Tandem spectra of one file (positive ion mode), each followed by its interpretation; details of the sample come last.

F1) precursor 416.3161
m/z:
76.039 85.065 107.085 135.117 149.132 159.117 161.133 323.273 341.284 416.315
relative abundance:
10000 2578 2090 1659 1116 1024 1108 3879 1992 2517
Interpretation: The ion is C26H42NO3+. Class: Steroids and steroid derivatives. tR 4.9 min.
Annotated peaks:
76.039: C2H6NO2+
85.065: C5H9O+
107.085: C8H11+
135.117: C10H15+
149.132: C11H17+
159.117: C12H15+
161.133: C12H17+
323.273: C24H35+ (C2H7NO3 lost)
341.284: C24H37O+ (C2H5NO2 lost)
416.315: C26H42NO3+ (precursor)

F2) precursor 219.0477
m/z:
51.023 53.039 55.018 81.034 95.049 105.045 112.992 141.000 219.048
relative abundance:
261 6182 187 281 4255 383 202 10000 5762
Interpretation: [M+H]+, C12H10O2S, O=S(=O)(c1ccccc1)c1ccccc1, Diphenylsulfone [level 2]. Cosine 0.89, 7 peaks. tR 4.7 min.
Annotated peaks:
51.023: C4H3+
53.039: C4H5+
55.018: C3H3O+
81.034: C5H5O+
95.049: C6H7O+
141.000: C6H5O2S+ (piece *S(=O)(=O)c1ccccc1)
219.048: C12H11O2S+ (precursor)

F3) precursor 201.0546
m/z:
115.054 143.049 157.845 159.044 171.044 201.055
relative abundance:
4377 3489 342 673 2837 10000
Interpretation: The ion is C12H9O3+. Class: Benzodioxoles. tR 4.6 min.
Annotated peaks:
115.054: C9H7+ (C3H2O3 lost)
143.049: C10H7O+ (C2H2O2 lost)
159.044: C10H7O2+ (C2H2O lost)
171.044: C11H7O2+ (CH2O lost)
201.055: C12H9O3+ (precursor)

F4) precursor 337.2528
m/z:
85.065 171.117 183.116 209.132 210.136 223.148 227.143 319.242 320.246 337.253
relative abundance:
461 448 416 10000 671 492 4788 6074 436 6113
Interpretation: Best ion formula, uncertain: C24H33O+. tR 4.9 min.
Annotated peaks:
85.065: C5H9O+
171.117: C13H15+
183.116: C14H15+
209.132: C16H17+
223.148: C17H19+
227.143: C16H19O+
319.242: C24H31+ (H2O lost)
337.253: C24H33O+ (precursor)

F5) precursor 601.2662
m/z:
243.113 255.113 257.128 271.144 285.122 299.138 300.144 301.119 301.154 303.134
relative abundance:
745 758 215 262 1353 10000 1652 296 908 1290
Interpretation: The ion is C33H37N4O7+. Class: Tetrapyrroles and derivatives. tR 4.8 min.
Annotated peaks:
243.113: C14H15N2O2+
255.113: C15H15N2O2+
299.138: C17H19N2O3+
301.154: C17H21N2O3+
303.134: C16H19N2O4+

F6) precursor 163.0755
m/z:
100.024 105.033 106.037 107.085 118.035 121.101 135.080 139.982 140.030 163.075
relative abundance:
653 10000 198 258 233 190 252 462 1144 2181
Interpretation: The ion is C10H11O2+. tR 4.3 min.
Annotated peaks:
105.033: C7H5O+ (C3H6O lost)
163.075: C10H11O2+ (precursor)
Possible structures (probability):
3-hydroxypropyl benzoate, O=C(OCCCO)c1ccccc1 as [M+H-H2O]+: 0.05
Benzoylacetone, CC(=O)CC(=O)c1ccccc1 as [M+H]+: 0.05
Allyl benzoate, C=CCOC(=O)c1ccccc1 as [M+H]+: 0.04
not listed: 0.86

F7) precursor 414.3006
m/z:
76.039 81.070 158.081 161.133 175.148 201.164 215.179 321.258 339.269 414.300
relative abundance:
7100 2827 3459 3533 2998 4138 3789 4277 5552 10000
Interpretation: Level 2: Glycoursodeoxycholic acid | C26H43NO5 | [M+H-2H2O]+ | CC(CCC(=O)NCC(=O)O)C1CCC2C3C(O)CC4CC(O)CCC4(C)C3CCC12C. tR 5.1 min.
Annotated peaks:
76.039: C2H6NO2+
81.070: C6H9+
158.081: C7H12NO3+ (piece *C(C)CCC(=O)NCC(=O)O)
161.133: C12H17+
175.148: C13H19+
201.164: C15H21+
215.179: C16H23+
321.258: C24H33+ (C2H7NO3 lost)
339.269: C24H35O+ (C2H5NO2 lost)
414.300: C26H40NO3+ (precursor)

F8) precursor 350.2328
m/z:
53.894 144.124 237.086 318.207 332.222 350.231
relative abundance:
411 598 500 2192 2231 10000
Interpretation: The ion is C20H32NO4+. tR 3.8 min.
Annotated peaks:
318.207: C19H28NO3+ (CH4O lost)
332.222: C20H30NO3+ (H2O lost)
350.231: C20H32NO4+ (precursor)

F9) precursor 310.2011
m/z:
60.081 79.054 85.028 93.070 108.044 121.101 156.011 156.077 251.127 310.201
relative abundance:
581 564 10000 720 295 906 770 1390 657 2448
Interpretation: Fragments are those of a acylcarnitine. Mass fits CAR 10:3, C17H27NO4, as [M+H]+. tR 3.9 min.
Annotated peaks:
60.081: C3H10N+
79.054: C6H7+
85.028: C4H5O2+
93.070: C7H9+
121.101: C9H13+
251.127: C14H19O4+ (C3H9N lost)
310.201: C17H28NO4+ (precursor)

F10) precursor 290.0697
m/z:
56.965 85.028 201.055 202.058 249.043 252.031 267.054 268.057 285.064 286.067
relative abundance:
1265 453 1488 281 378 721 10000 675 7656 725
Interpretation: Not annotated. tR 3.9 min.

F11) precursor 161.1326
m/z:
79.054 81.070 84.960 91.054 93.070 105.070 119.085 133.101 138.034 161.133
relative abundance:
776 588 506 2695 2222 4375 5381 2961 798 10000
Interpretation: The ion is C12H17+. tR 4.7 min.
Annotated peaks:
79.054: C6H7+ (C6H10 lost)
81.070: C6H9+ (C6H8 lost)
91.054: C7H7+ (C5H10 lost)
93.070: C7H9+ (C5H8 lost)
105.070: C8H9+ (C4H8 lost)
119.085: C9H11+ (C3H6 lost)
133.101: C10H13+ (C2H4 lost)
161.133: C12H17+ (precursor)
Possible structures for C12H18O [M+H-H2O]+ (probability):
CC1(C)C2CC=C(C3(O)CC3)C1C2: 0.10
2-ethenyl-6-ethylidenebicyclo[2.2.2]octan-2-ol, C=CC1(O)CC2CCC1C(=CC)C2: 0.08
not listed: 0.82

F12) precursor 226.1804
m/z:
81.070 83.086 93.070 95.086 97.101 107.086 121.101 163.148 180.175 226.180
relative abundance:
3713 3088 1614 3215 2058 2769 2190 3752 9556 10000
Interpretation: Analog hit: FA 13:1;O2 | [M+H-H2O]+ | delta -0.9840 | +HN -O. Ion formula C13H24NO2+. Probably O replaced by NH (such as acid to amide); the site is not known. The scaffold is a hypothesis. tR 4.3 min.
Annotated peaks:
81.070: C6H9+
83.086: C6H11+
93.070: C7H9+
95.086: C7H11+
97.101: C7H13+
107.086: C8H11+
121.101: C9H13+
163.148: C12H19+ (CH5NO2 lost)
180.175: C12H22N+ (CH2O2 lost)
226.180: C13H24NO2+ (precursor)

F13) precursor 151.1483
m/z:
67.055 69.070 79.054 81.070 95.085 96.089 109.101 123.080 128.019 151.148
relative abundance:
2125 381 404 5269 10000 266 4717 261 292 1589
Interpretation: The ion is C11H19+. tR 4.7 min.
Annotated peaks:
67.055: C5H7+ (C6H12 lost)
79.054: C6H7+ (C5H12 lost)
81.070: C6H9+ (C5H10 lost)
95.085: C7H11+ (C4H8 lost)
109.101: C8H13+ (C3H6 lost)
151.148: C11H19+ (precursor)

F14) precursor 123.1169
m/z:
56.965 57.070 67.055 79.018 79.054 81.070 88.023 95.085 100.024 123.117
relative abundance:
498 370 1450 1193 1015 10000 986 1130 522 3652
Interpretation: The ion is C9H15+. tR 3.7 min.
Annotated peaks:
67.055: C5H7+ (C4H8 lost)
79.054: C6H7+ (C3H8 lost)
81.070: C6H9+ (C3H6 lost)
95.085: C7H11+ (C2H4 lost)
123.117: C9H15+ (precursor)

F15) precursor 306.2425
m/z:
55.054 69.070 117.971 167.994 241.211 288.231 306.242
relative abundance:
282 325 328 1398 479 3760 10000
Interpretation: The ion is C19H32NO2+. tR 4.5 min.
Annotated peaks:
55.054: C4H7+
69.070: C5H9+
288.231: C19H30NO+ (H2O lost)
306.242: C19H32NO2+ (precursor)

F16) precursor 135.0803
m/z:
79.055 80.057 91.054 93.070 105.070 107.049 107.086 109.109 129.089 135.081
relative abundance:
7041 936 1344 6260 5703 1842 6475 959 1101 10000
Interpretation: The ion is C9H11O+. tR 3.9 min.
Annotated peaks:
79.055: C6H7+ (C3H4O lost)
91.054: C7H7+ (C2H4O lost)
93.070: C7H9+ (C2H2O lost)
105.070: C8H9+ (CH2O lost)
107.049: C7H7O+ (C2H4 lost)
107.086: C8H11+ (CO lost)
135.081: C9H11O+ (precursor)

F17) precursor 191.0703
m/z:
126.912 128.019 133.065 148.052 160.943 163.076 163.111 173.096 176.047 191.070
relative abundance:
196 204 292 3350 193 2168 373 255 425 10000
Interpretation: The ion is C11H11O3+. tR 4.2 min.
Annotated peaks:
133.065: C9H9O+ (C2H2O2 lost)
148.052: C9H8O2+•
163.076: C10H11O2+ (CO lost)
176.047: C10H8O3+•
191.070: C11H11O3+ (precursor)

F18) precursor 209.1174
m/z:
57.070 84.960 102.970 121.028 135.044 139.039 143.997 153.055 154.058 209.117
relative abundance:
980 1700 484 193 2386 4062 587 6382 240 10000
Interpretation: The ion is C12H17O3+. tR 4.5 min.
Annotated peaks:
57.070: C4H9+
135.044: C8H7O2+ (C4H10O lost)
139.039: C7H7O3+ (C5H10 lost)
153.055: C8H9O3+ (C4H8 lost)
209.117: C12H17O3+ (precursor)
Possible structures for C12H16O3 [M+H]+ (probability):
1-(2,4-dihydroxyphenyl)-3-methylpentan-1-one, CCC(C)CC(=O)c1ccc(O)cc1O: 0.11
1-(2,4-dihydroxyphenyl)-3,3-dimethylbutan-1-one, CC(C)(C)CC(=O)c1ccc(O)cc1O: 0.03
not listed: 0.86

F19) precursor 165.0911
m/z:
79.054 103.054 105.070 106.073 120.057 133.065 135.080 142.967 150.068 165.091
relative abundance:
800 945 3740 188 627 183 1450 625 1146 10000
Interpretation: The ion is C10H13O2+. Possibly formed in the source. tR 3.9 min.
Annotated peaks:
79.054: C6H7+ (C4H6O2 lost)
103.054: C8H7+ (C2H6O2 lost)
105.070: C8H9+ (C2H4O2 lost)
120.057: C8H8O+•
133.065: C9H9O+ (CH4O lost)
135.080: C9H11O+ (CH2O lost)
150.068: C9H10O2+•
165.091: C10H13O2+ (precursor)

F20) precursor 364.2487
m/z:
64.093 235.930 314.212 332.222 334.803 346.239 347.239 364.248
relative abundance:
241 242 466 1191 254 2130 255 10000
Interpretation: Ion C21H34NO4+, likely [M+H]+ of C21H33NO4; structure open. tR 4.1 min.
Annotated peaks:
314.212: C20H28NO2+ (CH6O2 lost)
332.222: C20H30NO3+ (CH4O lost)
346.239: C21H32NO3+ (H2O lost)
364.248: C21H34NO4+ (precursor)
Possible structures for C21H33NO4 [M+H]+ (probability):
CCN1CC2CCC(OC)C34C2CC(C13)C1(O)CC(O)C2CC4C1C2O (in silico): 0.06
COC1CC2(O)C3CC4C5(C)CCC(O)C4(C4CC1C(O)C42)C3N(C)C5 (in silico): 0.05
not listed: 0.89

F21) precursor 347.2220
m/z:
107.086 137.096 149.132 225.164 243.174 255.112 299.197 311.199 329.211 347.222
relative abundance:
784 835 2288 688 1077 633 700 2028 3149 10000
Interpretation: The ion is C21H31O4+. tR 3.7 min.
Annotated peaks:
107.086: C8H11+
137.096: C9H13O+
149.132: C11H17+
225.164: C17H21+
243.174: C17H23O+
311.199: C21H27O2+ (2 H2O lost)
329.211: C21H29O3+ (H2O lost)
347.222: C21H31O4+ (precursor)
Possible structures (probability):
Tetrahydrocortisone, CC12CCC(O)CC1CCC1C2C(=O)CC2(C)C1CCC2(O)C(=O)CO as [M+H-H2O]+: 0.30
CC12CCCC=C1CCC1C2C(=O)CC2(C)C1CCC2(O)C(=O)CO as [M+H]+: 0.25
2beta,21-Dihydroxypregn-4-ene-3,20-dione, CC12CC(O)C(=O)C=C1CCC1C2CCC2(C)C(C(=O)CO)CCC12 as [M+H]+: 0.06
CC12CCCC1C1CCC3=CC(=O)C(C(=O)CO)CC3(CO)C1CC2 as [M+H]+: 0.05
not listed: 0.34

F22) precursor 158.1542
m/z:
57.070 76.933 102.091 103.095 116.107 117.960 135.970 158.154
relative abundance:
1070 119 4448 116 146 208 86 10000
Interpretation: Ion C9H20NO+, likely [M+H]+ of C9H19NO; structure open. tR 4.6 min.
Annotated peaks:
57.070: C4H9+
102.091: C5H12NO+ (C4H8 lost)
158.154: C9H20NO+ (precursor)

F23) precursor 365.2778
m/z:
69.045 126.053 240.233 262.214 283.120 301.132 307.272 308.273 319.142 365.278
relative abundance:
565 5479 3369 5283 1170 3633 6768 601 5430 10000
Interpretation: Lauramidopropyl betaine, CCCCCCCCCCCC(=O)NCCC[N+](C)(C)CC(=O)[O-] or a close isomer (C19H38N2O3, [M+Na]+). tR 4.9 min.
Annotated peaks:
69.045: C3H5N2+
126.053: C4H9NNaO2+
240.233: C15H30NO+
262.214: C15H29NNaO+
307.272: C17H36N2NaO+ (C2H2O2 lost)
365.278: C19H38N2NaO3+ (precursor)
Possible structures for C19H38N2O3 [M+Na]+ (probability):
Lauramidopropyl betaine, CCCCCCCCCCCC(=O)NCCC[N+](C)(C)CC(=O)[O-]: 0.98
not listed: 0.02

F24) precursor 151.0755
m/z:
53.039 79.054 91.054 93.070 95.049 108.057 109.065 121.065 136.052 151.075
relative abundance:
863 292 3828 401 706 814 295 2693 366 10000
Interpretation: The ion is C9H11O2+. Class: Benzene and substituted derivatives. Possibly formed in the source. tR 3.9 min.
Annotated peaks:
53.039: C4H5+ (C5H6O2 lost)
79.054: C6H7+ (C3H4O2 lost)
91.054: C7H7+ (C2H4O2 lost)
93.070: C7H9+ (C2H2O2 lost)
95.049: C6H7O+ (C3H4O lost)
108.057: C7H8O+•
109.065: C7H9O+ (C2H2O lost)
121.065: C8H9O+ (CH2O lost)
151.075: C9H11O2+ (precursor)

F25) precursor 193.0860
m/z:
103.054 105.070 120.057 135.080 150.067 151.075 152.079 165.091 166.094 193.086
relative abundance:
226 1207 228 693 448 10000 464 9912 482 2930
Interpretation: The ion is C11H13O3+. Class: Phenylpropanoic acids. tR 3.9 min.
Annotated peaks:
105.070: C8H9+ (C3H4O3 lost)
135.080: C9H11O+ (C2H2O2 lost)
151.075: C9H11O2+ (C2H2O lost)
165.091: C10H13O2+ (CO lost)
193.086: C11H13O3+ (precursor)

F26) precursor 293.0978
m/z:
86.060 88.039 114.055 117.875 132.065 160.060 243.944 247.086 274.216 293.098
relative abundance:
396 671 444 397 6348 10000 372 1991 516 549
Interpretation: Neutral formula C10H16N2O8 ([M+H]+); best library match EDTA, SMILES O=C(O)CN(CCN(CC(=O)O)CC(=O)O)CC(=O)O. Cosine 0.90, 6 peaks. tR 4.0 min.
Annotated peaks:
86.060: C4H8NO+
88.039: C3H6NO2+
114.055: C5H8NO2+
132.065: C5H10NO3+
160.060: C6H10NO4+ (piece *CCN(CC(=O)O)CC(=O)O)
293.098: C10H17N2O8+ (precursor)

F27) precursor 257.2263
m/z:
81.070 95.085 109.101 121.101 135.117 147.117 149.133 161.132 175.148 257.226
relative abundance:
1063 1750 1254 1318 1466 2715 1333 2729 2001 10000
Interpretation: The ion is C19H29+. Class: Steroids and steroid derivatives. tR 4.4 min.
Annotated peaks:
81.070: C6H9+
95.085: C7H11+
109.101: C8H13+
121.101: C9H13+
135.117: C10H15+
147.117: C11H15+
149.133: C11H17+
161.132: C12H17+ (C7H12 lost)
175.148: C13H19+ (C6H10 lost)
257.226: C19H29+ (precursor)
Possible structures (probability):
Androstane-3,17-diol, CC12CCC3C(CCC4CC(O)CCC43C)C1CCC2O as [M+H-2H2O]+: 0.17
CC12CCCC1C1CC=C3CC(O)CCC3(C)C1CC2 as [M+H-H2O]+: 0.09
CC12CCCC=C1CCC1C2CCC2(C)C(O)CCC12 as [M+H-H2O]+: 0.09
not listed: 0.65

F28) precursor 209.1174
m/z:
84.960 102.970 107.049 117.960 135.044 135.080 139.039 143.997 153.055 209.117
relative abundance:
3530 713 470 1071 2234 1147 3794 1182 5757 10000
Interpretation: The ion is C12H17O3+. tR 5.2 min.
Annotated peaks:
107.049: C7H7O+
135.044: C8H7O2+ (C4H10O lost)
135.080: C9H11O+ (C3H6O2 lost)
139.039: C7H7O3+ (C5H10 lost)
153.055: C8H9O3+ (C4H8 lost)
209.117: C12H17O3+ (precursor)
Possible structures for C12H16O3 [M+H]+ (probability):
1-(2,4-dihydroxyphenyl)-3-methylpentan-1-one, CCC(C)CC(=O)c1ccc(O)cc1O: 0.11
1-(2,4-dihydroxyphenyl)-3,3-dimethylbutan-1-one, CC(C)(C)CC(=O)c1ccc(O)cc1O: 0.03
not listed: 0.86

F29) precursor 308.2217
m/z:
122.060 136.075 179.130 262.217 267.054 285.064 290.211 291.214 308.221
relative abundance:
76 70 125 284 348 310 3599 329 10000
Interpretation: Ion C18H30NO3+, likely [M+H]+ of C18H29NO3; structure open. tR 3.9 min.
Annotated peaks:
262.217: C17H28NO+ (CH2O2 lost)
290.211: C18H28NO2+ (H2O lost)
308.221: C18H30NO3+ (precursor)
Possible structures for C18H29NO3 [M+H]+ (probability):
1-hydroxy-12-(5-hydroxy-6-methylpyridin-2-yl)dodecan-6-one, Cc1nc(CCCCCCC(=O)CCCCCO)ccc1O: 0.06
12-(4-hydroxyanilino)dodecanoic acid, O=C(O)CCCCCCCCCCCNc1ccc(O)cc1: 0.04
O=C(O)CC1(CN2CC3(CCCCC3)CC2=O)CCCCC1: 0.03
not listed: 0.87

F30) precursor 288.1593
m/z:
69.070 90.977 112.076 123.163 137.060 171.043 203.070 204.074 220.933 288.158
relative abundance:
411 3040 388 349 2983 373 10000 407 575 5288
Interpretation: The ion is C17H22NO3+. tR 3.8 min.
Annotated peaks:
69.070: C5H9+
137.060: C8H9O2+
203.070: C12H11O3+ (C5H11N lost)
288.158: C17H22NO3+ (precursor)

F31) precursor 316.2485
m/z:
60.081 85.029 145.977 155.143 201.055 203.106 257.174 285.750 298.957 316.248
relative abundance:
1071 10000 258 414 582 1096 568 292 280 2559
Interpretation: acylcarnitine; CAR 10:0; C17H33NO4; [M+H]+. tR 4.6 min.
Annotated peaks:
60.081: C3H10N+
85.029: C4H5O2+
155.143: C10H19O+
257.174: C14H25O4+ (C3H9N lost)
316.248: C17H34NO4+ (precursor)

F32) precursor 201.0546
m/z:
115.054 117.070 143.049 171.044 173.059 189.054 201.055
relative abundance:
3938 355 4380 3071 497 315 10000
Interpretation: The ion is C12H9O3+. tR 3.9 min.
Annotated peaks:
115.054: C9H7+ (C3H2O3 lost)
117.070: C9H9+ (C3O3 lost)
143.049: C10H7O+ (C2H2O2 lost)
171.044: C11H7O2+ (CH2O lost)
173.059: C11H9O2+ (CO lost)
201.055: C12H9O3+ (precursor)

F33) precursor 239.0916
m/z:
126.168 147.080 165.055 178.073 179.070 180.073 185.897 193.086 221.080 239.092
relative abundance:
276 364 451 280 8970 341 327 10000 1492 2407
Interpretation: Ion C12H15O5+, likely [M+H]+ of C12H14O5; structure open. tR 3.8 min.
Annotated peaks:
165.055: C9H9O3+ (C3H6O2 lost)
179.070: C10H11O3+ (C2H4O2 lost)
193.086: C11H13O3+ (CH2O2 lost)
221.080: C12H13O4+ (H2O lost)
239.092: C12H15O5+ (precursor)
Possible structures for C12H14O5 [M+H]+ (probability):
3-carboxy-4-methyl-5-propylene-2-furanpropanoic acid, CC=Cc1oc(CCC(=O)O)c(C(=O)O)c1C: 0.25
3,4-dimethyl-5-carboxyethyl-2-furanacrylic acid, Cc1c(C=CC(=O)O)oc(CCC(=O)O)c1C: 0.14
CC1=CC(=O)C(CC(=O)O)(CC(=O)O)C(C)=C1: 0.04
CC1=CC=C(C)C(CC(=O)O)(CC(=O)O)C1=O: 0.03
not listed: 0.54

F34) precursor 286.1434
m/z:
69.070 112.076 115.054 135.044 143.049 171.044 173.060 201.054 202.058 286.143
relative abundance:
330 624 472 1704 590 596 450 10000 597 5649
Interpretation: [M+H]+ of Piperine (C17H19NO3); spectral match. O=C(C=CC=Cc1ccc2c(c1)OCO2)N1CCCCC1. tR 5.3 min.
Annotated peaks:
69.070: C5H9+
112.076: C6H10NO+ (piece *C(=O)N1CCCCC1)
115.054: C9H7+
135.044: C8H7O2+
143.049: C10H7O+
171.044: C11H7O2+
173.060: C11H9O2+ (piece *C=CC=Cc1ccc2c(c1)OCO2)
201.054: C12H9O3+ (piece *C(=O)C=CC=Cc1ccc2c(c1)OCO2)
286.143: C17H20NO3+ (precursor)

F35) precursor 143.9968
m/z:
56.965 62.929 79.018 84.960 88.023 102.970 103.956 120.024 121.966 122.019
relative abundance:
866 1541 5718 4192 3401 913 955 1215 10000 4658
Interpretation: Unassigned. tR 5.5 min.

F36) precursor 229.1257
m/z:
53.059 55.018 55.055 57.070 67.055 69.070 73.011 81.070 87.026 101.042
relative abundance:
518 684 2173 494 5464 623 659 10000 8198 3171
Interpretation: The ion is C12H21O2S+. tR 4.3 min.
Annotated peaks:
55.018: C3H3O+
55.055: C4H7+
57.070: C4H9+
67.055: C5H7+
69.070: C5H9+
73.011: C3H5S+
81.070: C6H9+
87.026: C4H7S+
101.042: C5H9S+

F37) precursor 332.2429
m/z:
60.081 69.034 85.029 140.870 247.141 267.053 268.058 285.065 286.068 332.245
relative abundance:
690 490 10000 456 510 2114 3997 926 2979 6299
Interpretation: acylcarnitine; CAR 10:0;O; C17H33NO5; [M+H]+. tR 3.9 min.
Annotated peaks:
60.081: C3H10N+
69.034: C4H5O+
85.029: C4H5O2+
332.245: C17H34NO5+ (precursor)

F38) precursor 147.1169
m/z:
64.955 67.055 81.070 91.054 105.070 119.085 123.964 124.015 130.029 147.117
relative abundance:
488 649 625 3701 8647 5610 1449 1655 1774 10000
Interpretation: The ion is C11H15+. tR 4.2 min.
Annotated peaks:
67.055: C5H7+ (C6H8 lost)
81.070: C6H9+ (C5H6 lost)
91.054: C7H7+ (C4H8 lost)
105.070: C8H9+ (C3H6 lost)
119.085: C9H11+ (C2H4 lost)
147.117: C11H15+ (precursor)

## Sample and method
Source: Homo sapiens
MS platform: Q Exactive
Method: C18 positive mode Q Exactive
Time: Visit1
Clinical group: healthy baseline
Sampling clock time: 8:05
Material: blood plasma
Extract: methanol-water (4:1)
Project: ONR Primary - Human-Plasma
